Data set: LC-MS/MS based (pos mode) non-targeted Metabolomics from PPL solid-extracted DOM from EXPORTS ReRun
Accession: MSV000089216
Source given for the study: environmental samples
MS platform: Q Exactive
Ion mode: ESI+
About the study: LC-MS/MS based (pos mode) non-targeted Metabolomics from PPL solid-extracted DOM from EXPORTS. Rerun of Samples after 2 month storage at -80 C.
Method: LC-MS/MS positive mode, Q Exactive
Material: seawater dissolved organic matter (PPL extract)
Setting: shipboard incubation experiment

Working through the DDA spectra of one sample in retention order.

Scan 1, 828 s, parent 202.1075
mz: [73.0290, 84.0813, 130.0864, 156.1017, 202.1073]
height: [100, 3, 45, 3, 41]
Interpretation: Composition C9H16NO4+; not identified further. Likely class: Carboxylic acids and derivatives.

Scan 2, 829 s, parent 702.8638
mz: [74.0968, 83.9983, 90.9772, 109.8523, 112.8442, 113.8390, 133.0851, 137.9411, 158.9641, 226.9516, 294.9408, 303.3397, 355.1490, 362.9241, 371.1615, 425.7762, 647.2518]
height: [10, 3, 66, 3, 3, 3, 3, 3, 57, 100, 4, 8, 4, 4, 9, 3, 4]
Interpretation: Unassigned.

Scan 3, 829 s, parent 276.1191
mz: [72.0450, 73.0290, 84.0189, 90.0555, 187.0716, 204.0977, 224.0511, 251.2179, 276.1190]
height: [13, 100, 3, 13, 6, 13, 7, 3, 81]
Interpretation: Composition C10H18N3O6+; not identified further.

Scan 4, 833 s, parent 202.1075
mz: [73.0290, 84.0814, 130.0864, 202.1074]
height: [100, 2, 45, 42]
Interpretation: Composition C9H16NO4+; not identified further. Likely class: Carboxylic acids and derivatives.

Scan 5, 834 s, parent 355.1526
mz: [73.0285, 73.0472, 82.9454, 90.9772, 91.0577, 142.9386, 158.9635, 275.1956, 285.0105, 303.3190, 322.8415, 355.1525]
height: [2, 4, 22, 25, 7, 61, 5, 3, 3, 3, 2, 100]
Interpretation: No confident match or formula.

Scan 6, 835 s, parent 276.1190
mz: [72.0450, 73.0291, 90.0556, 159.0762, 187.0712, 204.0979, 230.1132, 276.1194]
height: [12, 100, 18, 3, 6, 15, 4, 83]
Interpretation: Composition C10H18N3O6+; not identified further.

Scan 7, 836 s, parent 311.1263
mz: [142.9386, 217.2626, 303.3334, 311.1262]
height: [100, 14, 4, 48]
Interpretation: Unassigned.

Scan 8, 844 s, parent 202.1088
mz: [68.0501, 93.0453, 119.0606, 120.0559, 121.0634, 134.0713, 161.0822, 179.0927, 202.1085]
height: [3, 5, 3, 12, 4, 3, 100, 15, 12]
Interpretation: Composition C10H12N5+; not identified further.

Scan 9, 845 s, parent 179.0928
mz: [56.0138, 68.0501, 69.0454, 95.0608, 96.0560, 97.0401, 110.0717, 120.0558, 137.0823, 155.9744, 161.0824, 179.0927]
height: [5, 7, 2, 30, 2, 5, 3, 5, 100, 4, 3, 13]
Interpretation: Composition C8H11N4O+; not identified further.

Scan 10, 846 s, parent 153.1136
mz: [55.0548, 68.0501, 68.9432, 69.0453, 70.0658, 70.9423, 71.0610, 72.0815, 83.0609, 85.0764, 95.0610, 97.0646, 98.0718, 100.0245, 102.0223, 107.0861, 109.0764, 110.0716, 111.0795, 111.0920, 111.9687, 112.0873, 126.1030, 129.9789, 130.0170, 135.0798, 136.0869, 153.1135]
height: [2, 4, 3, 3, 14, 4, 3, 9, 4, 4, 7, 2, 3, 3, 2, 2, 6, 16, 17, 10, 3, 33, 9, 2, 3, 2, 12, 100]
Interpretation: Composition C7H13N4+; not identified further.

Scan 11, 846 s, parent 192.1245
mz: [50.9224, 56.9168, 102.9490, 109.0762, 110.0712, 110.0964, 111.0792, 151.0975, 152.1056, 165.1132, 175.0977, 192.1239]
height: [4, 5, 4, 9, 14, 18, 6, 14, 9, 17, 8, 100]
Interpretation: Composition C9H14N5+; not identified further.

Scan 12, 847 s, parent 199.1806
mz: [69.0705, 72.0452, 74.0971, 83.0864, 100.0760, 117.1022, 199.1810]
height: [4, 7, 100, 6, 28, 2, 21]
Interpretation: C11H23N2O+; most likely C11H22N2O as [M+H]+. No structure assigned. Likely class: Organic carbonic acids and derivatives.
Ranked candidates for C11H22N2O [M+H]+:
- 3-cyclohexyl-1,1-diethylurea, CCN(CC)C(=O)NC1CCCCC1: 0.20
- none of these: 0.80
